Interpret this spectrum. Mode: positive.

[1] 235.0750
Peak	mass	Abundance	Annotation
1	179.0853	185	C14H11+ (C2O2 lost)
2	207.0801	999	C15H11O+ (CO lost)
3	208.0835	86
4	235.0750	284	precursor
Call: Ion formula C16H11O2+; adduct and structure open. Eluted at 10.7 min.

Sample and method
The study covers: Bacteria, Fungi
Acquired on: Q Exactive Plus
Study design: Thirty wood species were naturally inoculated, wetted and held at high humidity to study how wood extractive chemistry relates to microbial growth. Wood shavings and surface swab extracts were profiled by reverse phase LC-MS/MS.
Method: reverse phase LC-MS/MS, Q Exactive Plus
Material: wood shavings extract
Extract: 50% methanol soak
Title: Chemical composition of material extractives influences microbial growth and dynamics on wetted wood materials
Tags: metabolomics, built environment, wood
